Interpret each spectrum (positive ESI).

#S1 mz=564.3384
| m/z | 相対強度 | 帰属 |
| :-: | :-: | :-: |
| 529.3004 | 13 | C27H45O10+ loss of H2O + NH3 |
| 511.2874 | 17 |  |
| 448.2743 | 11 |  |
| 401.2166 | 16 | C20H33O8+ |
| 387.2419 | 9 |  |
| 387.1974 | 11 |  |
| 369.2279 | 14 | C20H33O6+ |
| 359.2076 | 14 |  |
| 341.1950 | 22 | C18H29O6+ |
| 255.1589 | 9 | C14H23O4+ |
| 245.1380 | 28 | C12H21O5+ |
| 227.1275 | 66 | C12H19O4+ |
| 213.1121 | 15 | C11H17O4+ |
| 201.1119 | 100 | C10H17O4+ |
| 199.0956 | 8 | C10H15O4+ |
| 189.1120 | 65 | C9H17O4+ |
| 183.1013 | 51 | C10H15O3+ |
| 175.0962 | 20 | C8H15O4+ |
| 171.1010 | 11 | C9H15O3+ |
| 157.0855 | 15 | C8H13O3+ |
| 153.0909 | 14 | C9H13O2+ |
| 147.0649 | 27 | C6H11O4+ |
| 143.1062 | 9 | C8H15O2+ |
| 143.0701 | 38 | C7H11O3+ |
| 129.0908 | 14 | C7H13O2+ |
| 129.0544 | 57 | C6H9O3+ |
| 125.0961 | 66 | C8H13O+ |
| 111.0801 | 13 | C7H11O+ |
| 111.0440 | 31 | C6H7O2+ |
| 107.0850 | 13 | C8H11+ |
| 101.0597 | 20 | C5H9O2+ |
| 97.1011 | 37 | C7H13+ |
| 93.0698 | 9 | C7H9+ |
| 83.0855 | 36 | C6H11+ |
| 83.0490 | 8 | C5H7O+ |
| 81.0699 | 10 | C6H9+ |
Annotation: C27H50NO11+; most likely C27H46O11 as [M+NH4]+. No structure assigned. Estimated probability 0.97. Eluted at 286 s.

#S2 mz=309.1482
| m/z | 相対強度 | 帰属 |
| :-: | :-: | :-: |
| 309.1477 | 100 | C20H21O3+ precursor |
| 291.1949 | 10 |  |
| 277.1215 | 21 | C19H17O2+ loss of CH4O |
| 267.1014 | 24 | C17H15O3+ loss of C3H6 |
| 255.1015 | 20 | C16H15O3+ loss of C4H6 |
| 252.0780 | 7 | C16H12O3+• |
| 249.1271 | 18 | C18H17O+ loss of C2H4O2 |
| 235.0753 | 58 | C16H11O2+ loss of C4H10O |
| 229.0859 | 19 | C14H13O3+ loss of C6H8 |
| 207.0799 | 14 | C15H11O+ |
| 201.0905 | 8 | C13H13O2+ |
| 187.0746 | 8 | C12H11O2+ |
| 185.0957 | 18 | C13H13O+ |
| 175.0751 | 9 | C11H11O2+ |
| 171.0802 | 9 | C12H11O+ |
| 163.0749 | 13 | C10H11O2+ |
| 162.0673 | 59 | C10H10O2+• |
| 161.0596 | 33 | C10H9O2+ |
| 157.1013 | 7 | C12H13+ |
| 157.0646 | 12 | C11H9O+ |
| 149.0595 | 7 | C9H9O2+ |
| 147.0801 | 17 | C10H11O+ |
| 147.0439 | 21 | C9H7O2+ |
| 137.0596 | 56 | C8H9O2+ |
| 133.0646 | 51 | C9H9O+ |
| 131.0854 | 8 | C10H11+ |
| 131.0489 | 15 | C9H7O+ |
| 130.0411 | 9 | C9H6O+• |
| 121.0646 | 7 | C8H9O+ |
| 119.0489 | 7 | C8H7O+ |
| 117.0699 | 8 | C9H9+ |
| 107.0490 | 46 | C7H7O+ |
| 105.0698 | 19 | C8H9+ |
| 103.0542 | 8 | C8H7+ |
| 93.0698 | 7 | C7H9+ |
| 91.0541 | 10 | C7H7+ |
Annotation: Composition C20H21O3+; not identified further. Estimated probability 0.98. Eluted at 289 s.

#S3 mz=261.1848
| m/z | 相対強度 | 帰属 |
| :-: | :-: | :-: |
| 261.1846 | 68 | C17H25O2+ precursor |
| 243.2108 | 57 |  |
| 243.1739 | 14 | C17H23O+ loss of H2O |
| 225.1630 | 9 | C17H21+ loss of 2 H2O |
| 203.1798 | 30 | C15H23+ loss of C2H2O2 |
| 201.1636 | 25 | C15H21+ loss of C2H4O2 |
| 201.1277 | 9 | C14H17O+ loss of C3H8O |
| 187.1478 | 26 | C14H19+ loss of C3H6O2 |
| 175.1480 | 100 | C13H19+ loss of C4H6O2 |
| 175.1116 | 15 | C12H15O+ loss of C5H10O |
| 173.1325 | 39 | C13H17+ loss of C4H8O2 |
| 163.1478 | 14 | C12H19+ loss of C5H6O2 |
| 163.1119 | 10 | C11H15O+ loss of C6H10O |
| 161.1327 | 20 | C12H17+ |
| 159.1165 | 27 | C12H15+ |
| 157.1009 | 7 | C12H13+ |
| 151.1120 | 9 | C10H15O+ |
| 149.0960 | 7 | C10H13O+ |
| 147.1168 | 48 | C11H15+ |
| 145.1012 | 29 | C11H13+ |
| 137.0958 | 7 | C9H13O+ |
| 135.1168 | 17 | C10H15+ |
| 133.1011 | 34 | C10H13+ |
| 131.0854 | 11 | C10H11+ |
| 123.1169 | 11 | C9H15+ |
| 121.1011 | 50 | C9H13+ |
| 119.0854 | 49 | C9H11+ |
| 109.1014 | 22 | C8H13+ |
| 107.0852 | 33 | C8H11+ |
| 105.0698 | 42 | C8H9+ |
| 99.0802 | 8 | C6H11O+ |
| 95.0854 | 39 | C7H11+ |
| 93.0699 | 23 | C7H9+ |
| 91.0538 | 9 | C7H7+ |
| 81.0699 | 20 | C6H9+ |
| 79.0543 | 9 | C6H7+ |
Annotation: Composition C17H25O2+; not identified further. Estimated probability 0.99. Eluted at 292 s.

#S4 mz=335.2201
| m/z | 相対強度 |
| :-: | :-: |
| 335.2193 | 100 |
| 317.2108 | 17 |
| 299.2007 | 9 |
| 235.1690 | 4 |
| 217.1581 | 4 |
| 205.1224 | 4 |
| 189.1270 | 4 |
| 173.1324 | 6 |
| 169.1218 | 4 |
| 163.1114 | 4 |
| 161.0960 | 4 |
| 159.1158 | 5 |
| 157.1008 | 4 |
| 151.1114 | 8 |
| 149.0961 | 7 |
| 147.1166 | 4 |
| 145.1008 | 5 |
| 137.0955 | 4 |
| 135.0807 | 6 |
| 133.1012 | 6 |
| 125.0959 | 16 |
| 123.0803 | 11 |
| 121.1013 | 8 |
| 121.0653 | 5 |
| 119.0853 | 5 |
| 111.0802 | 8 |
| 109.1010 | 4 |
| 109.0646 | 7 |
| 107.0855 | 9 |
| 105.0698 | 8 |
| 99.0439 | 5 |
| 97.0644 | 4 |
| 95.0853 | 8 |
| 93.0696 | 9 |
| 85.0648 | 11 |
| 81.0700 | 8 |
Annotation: Unknown. Eluted at 298 s.

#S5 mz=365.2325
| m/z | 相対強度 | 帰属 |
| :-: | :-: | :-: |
| 365.2304 | 100 | C21H33O5+ precursor |
| 347.2207 | 7 | C21H31O4+ loss of H2O |
| 347.1829 | 6 |  |
| 329.2117 | 6 | C21H29O3+ loss of 2 H2O |
| 193.8516 | 4 |  |
| 193.1224 | 7 | C12H17O2+ |
| 187.1475 | 4 | C14H19+ |
| 177.1275 | 4 | C12H17O+ |
| 167.0703 | 16 | C9H11O3+ |
| 165.0912 | 4 | C10H13O2+ |
| 151.1118 | 9 | C10H15O+ |
| 147.1166 | 6 | C11H15+ |
| 145.1017 | 4 | C11H13+ |
| 141.0892 | 4 |  |
| 139.1114 | 4 | C9H15O+ |
| 137.0955 | 6 | C9H13O+ |
| 133.1008 | 6 | C10H13+ |
| 127.1119 | 5 | C8H15O+ |
| 125.0957 | 4 | C8H13O+ |
| 123.1171 | 4 | C9H15+ |
| 123.0804 | 6 | C8H11O+ |
| 121.1011 | 9 | C9H13+ |
| 119.0851 | 6 | C9H11+ |
| 111.0805 | 4 | C7H11O+ |
| 109.0645 | 5 | C7H9O+ |
| 107.0853 | 9 | C8H11+ |
| 99.0802 | 10 | C6H11O+ |
| 99.0440 | 5 | C5H7O2+ |
| 95.0854 | 13 | C7H11+ |
| 93.0700 | 10 | C7H9+ |
| 91.0545 | 3 | C7H7+ |
| 85.0648 | 8 | C5H9O+ |
| 81.0698 | 7 | C6H9+ |
Annotation: Ion formula probably C21H33O5+. Estimated probability 0.81. Eluted at 300 s.

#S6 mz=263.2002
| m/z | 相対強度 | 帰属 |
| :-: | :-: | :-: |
| 263.2002 | 100 | C17H27O2+ precursor |
| 245.2260 | 21 |  |
| 245.1904 | 15 | C17H25O+ loss of H2O |
| 227.1793 | 22 | C17H23+ loss of 2 H2O |
| 175.1477 | 13 | C13H19+ loss of C4H8O2 |
| 171.1168 | 15 |  |
| 161.1322 | 21 | C12H17+ |
| 159.1163 | 18 | C12H15+ |
| 157.1010 | 14 |  |
| 149.1322 | 23 | C11H17+ |
| 149.0963 | 13 | C10H13O+ |
| 147.1169 | 27 | C11H15+ |
| 145.1010 | 25 | C11H13+ |
| 135.1163 | 57 | C10H15+ |
| 135.0801 | 13 | C9H11O+ |
| 133.1011 | 24 | C10H13+ |
| 131.0851 | 13 | C10H11+ |
| 123.1167 | 16 | C9H15+ |
| 123.0802 | 11 | C8H11O+ |
| 121.1011 | 38 | C9H13+ |
| 119.0855 | 35 | C9H11+ |
| 113.0594 | 22 | C6H9O2+ |
| 111.0803 | 12 | C7H11O+ |
| 109.1012 | 45 | C8H13+ |
| 109.0648 | 14 | C7H9O+ |
| 107.0855 | 44 | C8H11+ |
| 105.0696 | 22 | C8H9+ |
| 97.0647 | 13 | C6H9O+ |
| 95.0852 | 58 | C7H11+ |
| 95.0489 | 12 | C6H7O+ |
| 93.0698 | 45 | C7H9+ |
| 91.0540 | 21 | C7H7+ |
| 85.0647 | 51 | C5H9O+ |
| 83.0858 | 13 | C6H11+ |
| 81.0698 | 65 | C6H9+ |
| 79.0547 | 13 | C6H7+ |
Annotation: Composition C17H27O2+; not identified further. Estimated probability 1.00. Eluted at 300 s.

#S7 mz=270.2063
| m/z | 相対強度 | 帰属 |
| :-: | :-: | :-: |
| 270.2058 | 82 | C15H28NO3+ precursor |
| 210.1845 | 9 | C13H24NO+ loss of C2H4O2 |
| 172.1330 | 54 | C9H18NO2+ loss of C6H10O |
| 155.1063 | 7 | C9H15O2+ |
| 154.1221 | 7 | C9H16NO+ |
| 137.0958 | 15 | C9H13O+ |
| 126.1271 | 5 | C8H16N+ |
| 119.0849 | 4 |  |
| 116.1069 | 100 | C6H14NO+ |
| 112.1120 | 31 | C7H14N+ |
| 109.1012 | 22 | C8H13+ |
| 99.0804 | 6 | C6H11O+ |
| 95.0854 | 28 | C7H11+ |
| 95.0489 | 3 |  |
| 93.0695 | 5 | C7H9+ |
| 91.0538 | 3 |  |
| 88.0389 | 5 | C3H6NO2+ |
Annotation: Composition C15H28NO3+; not identified further. Estimated probability 1.00. Eluted at 300 s.

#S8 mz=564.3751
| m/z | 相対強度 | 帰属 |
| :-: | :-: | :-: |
| 529.3348 | 27 | C28H49O9+ loss of H2O + NH3 |
| 506.3154 | 11 |  |
| 444.3552 | 10 |  |
| 387.2362 | 68 | C20H35O7+ |
| 369.2263 | 37 |  |
| 359.2428 | 23 | C19H35O6+ |
| 282.0134 | 8 |  |
| 245.1383 | 27 | C12H21O5+ |
| 239.8921 | 11 |  |
| 227.1272 | 43 | C12H19O4+ |
| 217.1432 | 20 | C11H21O4+ |
| 199.1313 | 11 |  |
| 189.1119 | 84 | C9H17O4+ |
| 186.8943 | 9 |  |
| 167.1075 | 10 | C10H15O2+ |
| 164.0779 | 8 |  |
| 153.0909 | 10 | C9H13O2+ |
| 143.1066 | 20 | C8H15O2+ |
| 125.0960 | 100 | C8H13O+ |
| 107.0855 | 29 | C8H11+ |
| 97.1011 | 60 | C7H13+ |
| 83.0854 | 24 | C6H11+ |
| 83.0492 | 10 | C5H7O+ |
| 81.0699 | 16 | C6H9+ |
| 79.0542 | 16 | C6H7+ |
Annotation: C28H54NO10+; most likely C28H50O10 as [M+NH4]+. No structure assigned. Estimated probability 0.93. Eluted at 301 s.

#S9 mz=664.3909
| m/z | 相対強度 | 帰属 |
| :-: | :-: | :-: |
| 629.3513 | 8 | C32H53O12+ loss of H2O + NH3 |
| 611.3448 | 11 |  |
| 459.2572 | 21 | C23H39O9+ |
| 441.2479 | 24 | C23H37O8+ |
| 423.2342 | 10 |  |
| 415.2318 | 17 | C21H35O8+ |
| 397.2207 | 12 | C21H33O7+ |
| 338.7656 | 6 |  |
| 253.1428 | 27 | C14H21O4+ |
| 245.1385 | 22 | C12H21O5+ |
| 227.1276 | 100 | C12H19O4+ |
| 215.1280 | 20 | C11H19O4+ |
| 213.1118 | 7 | C11H17O4+ |
| 189.1115 | 52 | C9H17O4+ |
| 179.1057 | 8 | C11H15O2+ |
| 171.1011 | 11 | C9H15O3+ |
| 163.0759 | 5 | C10H11O2+ |
| 161.0957 | 8 | C11H13O+ |
| 160.0742 | 6 |  |
| 151.1116 | 40 | C10H15O+ |
| 143.1055 | 6 |  |
| 135.0802 | 11 | C9H11O+ |
| 133.1012 | 50 | C10H13+ |
| 125.0959 | 78 | C8H13O+ |
| 117.0698 | 6 | C9H9+ |
| 109.1011 | 28 | C8H13+ |
| 107.0855 | 24 | C8H11+ |
| 105.0701 | 6 | C8H9+ |
| 97.1010 | 38 | C7H13+ |
| 95.0856 | 8 | C7H11+ |
| 93.0697 | 15 | C7H9+ |
| 83.0856 | 13 | C6H11+ |
| 83.0491 | 5 | C5H7O+ |
| 81.0698 | 7 | C6H9+ |
Annotation: C32H58NO13+; most likely C32H54O13 as [M+NH4]+. No structure assigned. Estimated probability 0.98. Eluted at 302 s.

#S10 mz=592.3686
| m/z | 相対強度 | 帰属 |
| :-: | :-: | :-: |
| 557.3311 | 22 | C29H49O10+ loss of H2O + NH3 |
| 539.3208 | 24 | C29H47O9+ loss of 2 H2O + NH3 |
| 415.2319 | 25 | C21H35O8+ |
| 397.2216 | 11 |  |
| 387.2372 | 50 | C20H35O7+ |
| 369.2269 | 35 | C20H33O6+ |
| 313.2008 | 2 |  |
| 295.1903 | 3 |  |
| 277.1799 | 3 |  |
| 259.1695 | 2 |  |
| 245.1380 | 20 | C12H21O5+ |
| 227.1275 | 76 | C12H19O4+ |
| 189.1118 | 85 | C9H17O4+ |
| 171.1013 | 17 | C9H15O3+ |
| 153.0908 | 17 | C9H13O2+ |
| 143.1065 | 9 | C8H15O2+ |
| 135.0802 | 8 | C9H11O+ |
| 125.0959 | 100 | C8H13O+ |
| 111.0803 | 2 |  |
| 109.1011 | 4 |  |
| 107.0854 | 22 | C8H11+ |
| 97.1011 | 70 | C7H13+ |
| 93.0699 | 4 | C7H9+ |
| 83.0855 | 15 | C6H11+ |
| 83.0491 | 3 |  |
| 81.0699 | 6 | C6H9+ |
| 79.0543 | 9 | C6H7+ |
Annotation: C29H54NO11+; most likely C29H50O11 as [M+NH4]+. No structure assigned. Estimated probability 0.99. Eluted at 307 s.

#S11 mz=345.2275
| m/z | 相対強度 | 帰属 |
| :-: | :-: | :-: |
| 327.2322 | 20 |  |
| 217.1945 | 39 | C16H25+ |
| 207.1383 | 20 |  |
| 201.1633 | 29 | C15H21+ |
| 175.1477 | 21 | C13H19+ |
| 173.1322 | 24 | C13H17+ |
| 171.1169 | 33 | C13H15+ |
| 169.1011 | 25 | C13H13+ |
| 161.1322 | 44 | C12H17+ |
| 159.1166 | 45 | C12H15+ |
| 157.1007 | 29 | C12H13+ |
| 151.1116 | 30 | C10H15O+ |
| 149.1330 | 34 | C11H17+ |
| 147.1163 | 53 | C11H15+ |
| 145.1010 | 45 | C11H13+ |
| 135.1167 | 51 | C10H15+ |
| 133.1010 | 63 | C10H13+ |
| 131.0852 | 41 | C10H11+ |
| 129.0545 | 20 | C6H9O3+ |
| 127.1115 | 26 | C8H15O+ |
| 125.0957 | 40 | C8H13O+ |
| 121.1009 | 70 | C9H13+ |
| 121.0640 | 23 | C8H9O+ |
| 119.0852 | 70 | C9H11+ |
| 111.0803 | 27 | C7H11O+ |
| 111.0437 | 29 | C6H7O2+ |
| 109.1010 | 67 | C8H13+ |
| 109.0646 | 33 | C7H9O+ |
| 107.0852 | 100 | C8H11+ |
| 105.0696 | 42 | C8H9+ |
| 101.0595 | 40 | C5H9O2+ |
| 99.0437 | 21 | C5H7O2+ |
| 95.0855 | 70 | C7H11+ |
| 93.0698 | 63 | C7H9+ |
| 83.0857 | 25 | C6H11+ |
| 81.0699 | 51 | C6H9+ |
Annotation: Ion formula probably C18H33O6+. This ion alone may not settle the call. Estimated probability 0.69. Eluted at 309 s.

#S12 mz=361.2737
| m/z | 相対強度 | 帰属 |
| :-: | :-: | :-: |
| 343.2640 | 17 |  |
| 261.2213 | 17 |  |
| 243.2102 | 23 |  |
| 203.1793 | 27 |  |
| 201.1637 | 17 |  |
| 189.1269 | 47 | C13H17O+ |
| 187.1482 | 25 |  |
| 173.1324 | 16 | C13H17+ |
| 161.1322 | 19 | C12H17+ |
| 159.1166 | 25 | C12H15+ |
| 149.1323 | 75 | C11H17+ |
| 149.0962 | 29 | C10H13O+ |
| 147.1168 | 44 | C11H15+ |
| 145.1010 | 19 | C11H13+ |
| 139.1116 | 23 | C9H15O+ |
| 135.1164 | 39 | C10H15+ |
| 133.1010 | 38 | C10H13+ |
| 125.0960 | 74 | C8H13O+ |
| 123.1166 | 18 | C9H15+ |
| 123.0801 | 36 | C8H11O+ |
| 121.1010 | 100 | C9H13+ |
| 119.0855 | 26 | C9H11+ |
| 111.1166 | 30 |  |
| 111.0803 | 26 | C7H11O+ |
| 109.1011 | 52 | C8H13+ |
| 109.0650 | 17 |  |
| 107.0853 | 83 | C8H11+ |
| 106.0497 | 32 |  |
| 105.0697 | 28 | C8H9+ |
| 99.0804 | 17 |  |
| 99.0439 | 16 |  |
| 95.0854 | 86 | C7H11+ |
| 93.0698 | 57 | C7H9+ |
| 85.0649 | 39 | C5H9O+ |
| 83.0854 | 18 | C6H11+ |
| 81.0698 | 44 | C6H9+ |
Annotation: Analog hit: FA 18:4 ethyl ester | [M+H]+ | delta +56.0262 | +C3H4O. So [M+H]+ of C23H36O3. The scaffold is a hypothesis. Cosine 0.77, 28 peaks. Eluted at 329 s.

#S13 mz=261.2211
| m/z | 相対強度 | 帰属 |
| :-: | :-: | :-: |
| 261.2211 | 51 | C18H29O+ precursor |
| 243.2106 | 67 | C18H27+ loss of H2O |
| 203.1793 | 100 | C15H23+ loss of C3H6O |
| 201.1631 | 29 | C15H21+ loss of C3H8O |
| 191.1798 | 5 | C14H23+ loss of C4H6O |
| 187.1478 | 28 | C14H19+ loss of C4H10O |
| 175.1483 | 6 | C13H19+ loss of C5H10O |
| 173.1324 | 20 | C13H17+ loss of C5H12O |
| 163.1479 | 5 | C12H19+ loss of C6H10O |
| 163.1116 | 4 |  |
| 161.1321 | 25 | C12H17+ |
| 159.1166 | 29 | C12H15+ |
| 151.1114 | 13 | C10H15O+ |
| 149.1320 | 13 | C11H17+ |
| 147.1167 | 50 | C11H15+ |
| 145.1009 | 19 | C11H13+ |
| 135.1166 | 28 | C10H15+ |
| 133.1010 | 46 | C10H13+ |
| 131.0853 | 11 | C10H11+ |
| 123.1166 | 8 | C9H15+ |
| 121.1011 | 24 | C9H13+ |
| 119.0853 | 26 | C9H11+ |
| 109.1011 | 30 | C8H13+ |
| 109.0645 | 6 | C7H9O+ |
| 107.0854 | 34 | C8H11+ |
| 105.0697 | 26 | C8H9+ |
| 99.0801 | 5 | C6H11O+ |
| 97.1011 | 5 | C7H13+ |
| 95.0855 | 28 | C7H11+ |
| 95.0490 | 4 |  |
| 93.0698 | 36 | C7H9+ |
| 91.0542 | 7 | C7H7+ |
| 85.0648 | 5 | C5H9O+ |
| 83.0856 | 6 | C6H11+ |
| 81.0699 | 21 | C6H9+ |
| 79.0543 | 7 | C6H7+ |
Annotation: Composition C18H29O+; not identified further. Estimated probability 1.00. Eluted at 329 s.

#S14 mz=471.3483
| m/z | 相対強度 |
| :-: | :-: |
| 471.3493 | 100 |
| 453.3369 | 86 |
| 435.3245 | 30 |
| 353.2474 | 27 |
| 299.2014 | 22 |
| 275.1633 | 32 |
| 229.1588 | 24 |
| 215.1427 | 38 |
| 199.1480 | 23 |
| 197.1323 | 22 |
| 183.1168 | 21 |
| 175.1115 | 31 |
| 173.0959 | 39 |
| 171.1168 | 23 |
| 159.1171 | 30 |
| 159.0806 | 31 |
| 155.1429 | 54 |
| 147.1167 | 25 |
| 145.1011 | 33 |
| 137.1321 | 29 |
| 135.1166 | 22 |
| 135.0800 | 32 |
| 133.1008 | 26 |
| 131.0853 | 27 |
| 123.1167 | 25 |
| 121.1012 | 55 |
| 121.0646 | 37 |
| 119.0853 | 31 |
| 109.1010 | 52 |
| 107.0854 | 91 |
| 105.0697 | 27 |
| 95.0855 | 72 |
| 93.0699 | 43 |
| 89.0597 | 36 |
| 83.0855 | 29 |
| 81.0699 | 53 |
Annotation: Not annotated. Eluted at 331 s.

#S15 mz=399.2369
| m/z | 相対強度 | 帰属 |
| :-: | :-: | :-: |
| 399.2385 | 70 | C21H35O7+ precursor |
| 227.1278 | 19 | C12H19O4+ |
| 217.1952 | 4 |  |
| 209.0592 | 4 |  |
| 209.0383 | 3 |  |
| 205.1561 | 4 |  |
| 189.1121 | 52 | C9H17O4+ |
| 173.1169 | 15 | C9H17O3+ |
| 171.1016 | 10 | C9H15O3+ |
| 155.1062 | 6 | C9H15O2+ |
| 143.1060 | 6 | C8H15O2+ |
| 137.0956 | 6 | C9H13O+ |
| 135.0802 | 12 | C9H11O+ |
| 125.0960 | 71 | C8H13O+ |
| 121.1007 | 6 | C9H13+ |
| 119.0853 | 12 | C9H11+ |
| 111.0804 | 14 | C7H11O+ |
| 111.0435 | 4 | C6H7O2+ |
| 109.1011 | 100 | C8H13+ |
| 109.0646 | 4 |  |
| 107.0854 | 22 | C8H11+ |
| 105.0694 | 4 |  |
| 97.8600 | 3 |  |
| 97.1011 | 67 | C7H13+ |
| 95.0853 | 19 | C7H11+ |
| 93.0697 | 14 | C7H9+ |
| 91.0540 | 7 | C7H7+ |
| 85.0649 | 7 | C5H9O+ |
| 83.0855 | 25 | C6H11+ |
| 81.0700 | 23 | C6H9+ |
| 79.0542 | 9 | C6H7+ |
Annotation: Composition C21H35O7+; not identified further. Possibly formed in the source. Estimated probability 0.94. Eluted at 331 s.

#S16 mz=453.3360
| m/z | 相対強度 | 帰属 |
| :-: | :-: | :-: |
| 453.3361 | 100 | C30H45O3+ precursor |
| 435.3244 | 26 | C30H43O2+ loss of H2O |
| 425.3389 | 4 |  |
| 327.2332 | 6 |  |
| 299.2004 | 8 | C20H27O2+ |
| 245.1527 | 4 | C16H21O2+ |
| 175.1482 | 5 | C13H19+ |
| 173.0962 | 5 | C12H13O+ |
| 169.1014 | 4 | C13H13+ |
| 163.1113 | 5 | C11H15O+ |
| 161.1320 | 4 | C12H17+ |
| 159.1169 | 4 | C12H15+ |
| 155.1433 | 4 | C10H19O+ |
| 149.0961 | 5 | C10H13O+ |
| 147.1167 | 5 | C11H15+ |
| 145.1010 | 7 | C11H13+ |
| 137.1323 | 5 | C10H17+ |
| 135.1167 | 6 | C10H15+ |
| 135.0804 | 4 | C9H11O+ |
| 133.1010 | 8 | C10H13+ |
| 131.0852 | 4 | C10H11+ |
| 125.0959 | 5 | C8H13O+ |
| 123.1167 | 5 | C9H15+ |
| 123.0803 | 4 | C8H11O+ |
| 121.1011 | 7 | C9H13+ |
| 119.0854 | 10 | C9H11+ |
| 109.1010 | 12 | C8H13+ |
| 107.0855 | 15 | C8H11+ |
| 105.0700 | 7 | C8H9+ |
| 97.1012 | 4 | C7H13+ |
| 95.0855 | 13 | C7H11+ |
| 95.0491 | 4 | C6H7O+ |
| 93.0698 | 10 | C7H9+ |
| 89.0597 | 4 |  |
| 83.0855 | 6 | C6H11+ |
| 81.0701 | 10 | C6H9+ |
Annotation: Composition C30H45O3+; not identified further. Estimated probability 1.00. Possibly an in-source product of S14. Eluted at 332 s.

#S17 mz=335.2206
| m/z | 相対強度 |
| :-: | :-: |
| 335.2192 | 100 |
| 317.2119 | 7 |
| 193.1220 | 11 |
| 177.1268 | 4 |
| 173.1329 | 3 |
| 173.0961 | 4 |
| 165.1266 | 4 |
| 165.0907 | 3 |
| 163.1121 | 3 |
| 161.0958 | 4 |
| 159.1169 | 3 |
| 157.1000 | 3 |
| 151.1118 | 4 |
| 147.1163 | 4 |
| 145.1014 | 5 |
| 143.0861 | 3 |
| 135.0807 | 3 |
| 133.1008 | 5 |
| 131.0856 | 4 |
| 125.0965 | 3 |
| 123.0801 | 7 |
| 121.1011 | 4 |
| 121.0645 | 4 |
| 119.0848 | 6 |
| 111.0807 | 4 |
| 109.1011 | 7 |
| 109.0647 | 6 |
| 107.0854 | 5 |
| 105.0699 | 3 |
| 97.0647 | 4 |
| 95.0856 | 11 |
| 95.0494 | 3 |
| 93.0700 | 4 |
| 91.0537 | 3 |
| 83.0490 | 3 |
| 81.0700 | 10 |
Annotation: No annotation. Eluted at 333 s.

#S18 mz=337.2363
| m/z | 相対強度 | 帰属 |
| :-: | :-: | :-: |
| 337.2360 | 100 | C20H33O4+ precursor |
| 319.2264 | 13 | C20H31O3+ loss of H2O |
| 291.1950 | 15 |  |
| 275.2009 | 15 | C18H27O2+ loss of C2H6O2 |
| 273.1841 | 8 |  |
| 273.0997 | 14 |  |
| 193.1219 | 24 | C12H17O2+ |
| 179.1053 | 8 |  |
| 177.1265 | 12 | C12H17O+ |
| 165.0907 | 18 | C10H13O2+ |
| 151.1117 | 48 | C10H15O+ |
| 149.0964 | 10 | C10H13O+ |
| 147.1168 | 10 | C11H15+ |
| 145.1015 | 11 | C11H13+ |
| 135.0802 | 11 | C9H11O+ |
| 133.1011 | 19 | C10H13+ |
| 131.0850 | 13 | C10H11+ |
| 125.0958 | 18 | C8H13O+ |
| 123.0802 | 12 | C8H11O+ |
| 121.1011 | 13 | C9H13+ |
| 119.0853 | 14 | C9H11+ |
| 111.0801 | 11 | C7H11O+ |
| 109.1010 | 21 | C8H13+ |
| 109.0644 | 11 | C7H9O+ |
| 107.0852 | 34 | C8H11+ |
| 105.0699 | 15 | C8H9+ |
| 99.0805 | 22 | C6H11O+ |
| 99.0438 | 26 | C5H7O2+ |
| 97.1010 | 12 | C7H13+ |
| 95.0854 | 34 | C7H11+ |
| 95.0488 | 18 | C6H7O+ |
| 93.0698 | 27 | C7H9+ |
| 91.0539 | 11 | C7H7+ |
| 85.0648 | 11 | C5H9O+ |
| 81.0701 | 30 | C6H9+ |
| 79.0545 | 18 | C6H7+ |
Annotation: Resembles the [M+H-H2O]+ spectrum of FA 18:3;O2 (m/z 293.2111); the precursor differs by +C2H4O. Ion formula C20H33O4+. Treat the relationship as a lead only. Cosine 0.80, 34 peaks. Eluted at 339 s.

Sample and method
Study organism: Homo sapiens
Mass spectrometer: Q Exactive
Sample: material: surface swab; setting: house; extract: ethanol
Study: Homechem LCMS data
